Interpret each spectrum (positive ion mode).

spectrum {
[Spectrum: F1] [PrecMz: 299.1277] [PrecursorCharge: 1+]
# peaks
180.037,5
193.046,3
193.084,4
195.064,100 [C10H11O4+]
196.067,13
208.075,4
299.128,33 [precursor]
}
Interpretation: C18H19O4+; most likely C18H18O4 as [M+H]+. No structure assigned. Estimated probability 0.95. Retention time: 287 s.
Chance of each structure for C18H18O4 [M+H]+: 3-phenyl-1-(2,4,6-trimethoxyphenyl)prop-2-en-1-one, COc1cc(OC)c(C(=O)C=Cc2ccccc2)c(OC)c1, p=0.15; other, p=0.85

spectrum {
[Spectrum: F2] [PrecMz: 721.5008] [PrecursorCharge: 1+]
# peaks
184.080,4
244.239,4
285.111,22 [C17H17O4+]
299.262,7
313.267,4
549.486,100 [C35H65O4+]
550.490,47
551.499,42
552.507,13
553.502,5
}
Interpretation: Ion formula probably C38H74O10P+. Retention time: 419 s.

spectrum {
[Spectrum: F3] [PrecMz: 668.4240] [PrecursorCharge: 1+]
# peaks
256.129,43 [C11H18N3O4+]
264.197,94
282.204,53 [C14H26N4O2+•]
323.235,62
333.220,100 [C24H29O+]
351.228,60 [C19H31N2O4+]
402.237,70 [C22H32N3O4+]
420.246,98
421.258,36 [C24H37O6+]
438.262,60 [C24H38O7+•]
}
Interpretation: C33H58N5O9+; most likely C33H57N5O9 as [M+H]+. No structure assigned. Likely class: Peptidomimetics. Estimated probability 0.93. Retention time: 402 s.
Chance of each structure for C33H57N5O9 [M+H]+: Stephensiolide F, CCCCCCC=CCCCC(=O)NC1C(=O)NC(CO)C(=O)NC(CO)C(=O)NC(C(C)C)C(=O)NC(C(C)CC)C(=O)OC1C, p=0.26; other, p=0.74

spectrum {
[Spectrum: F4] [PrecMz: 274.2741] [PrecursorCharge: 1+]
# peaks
189.093,3
195.120,3
202.099,4
211.083,2
212.241,3
241.127,2
256.263,25 [C16H34NO+]
257.263,5
258.279,2
274.274,100 [precursor]
}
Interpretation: Ion formula C16H36NO2+; adduct and structure open. Estimated probability 0.92. Retention time: 317 s.

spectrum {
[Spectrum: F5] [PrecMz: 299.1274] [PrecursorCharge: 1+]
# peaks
178.059,5
189.054,5 [C11H9O3+]
195.065,100 [C10H11O4+]
196.068,23
222.104,4
226.088,4
228.995,4
231.138,4
257.249,4
299.126,29 [precursor]
}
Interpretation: C18H19O4+; most likely C18H18O4 as [M+H]+. No structure assigned. Estimated probability 0.93. Retention time: 288 s.
Chance of each structure for C18H18O4 [M+H]+: 3-phenyl-1-(2,4,6-trimethoxyphenyl)prop-2-en-1-one, COc1cc(OC)c(C(=O)C=Cc2ccccc2)c(OC)c1, p=0.17; other, p=0.83

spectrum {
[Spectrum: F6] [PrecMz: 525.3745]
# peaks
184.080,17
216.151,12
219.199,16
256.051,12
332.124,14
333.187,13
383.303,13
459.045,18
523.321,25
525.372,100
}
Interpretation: Unknown. Retention time: 414 s.

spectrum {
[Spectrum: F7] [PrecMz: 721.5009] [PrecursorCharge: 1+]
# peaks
184.075,9
299.261,5
325.272,7 [C20H37O3+]
367.150,4
395.279,4 [C23H39O5+]
549.487,100 [C35H65O4+]
550.490,33
551.501,48 [C35H67O4+]
552.503,10
553.532,4
}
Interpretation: C38H74O10P+; most likely C38H73O10P as [M+H]+. No structure assigned. Likely class: Glycerophospholipids. Estimated probability 0.95. Retention time: 423 s.

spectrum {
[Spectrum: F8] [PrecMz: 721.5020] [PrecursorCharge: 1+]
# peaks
184.076,16
211.084,7
251.233,6
251.252,6
299.255,10
325.267,7
549.486,100 [C35H65O4+]
550.489,34
551.506,36
552.500,6
}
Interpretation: C38H74O10P+; most likely C38H73O10P as [M+H]+. No structure assigned. Likely class: Glycerophospholipids. Estimated probability 0.91. Retention time: 389 s.

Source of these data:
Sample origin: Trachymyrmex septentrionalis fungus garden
MS platform: maXis
Extract: dichloromethane/methanol
Material: fungus garden
Method: C18 reversed phase, ESI, maXis Q-TOF
Data set: NSF T septentrionalis Fungus Gardens Extracts 01
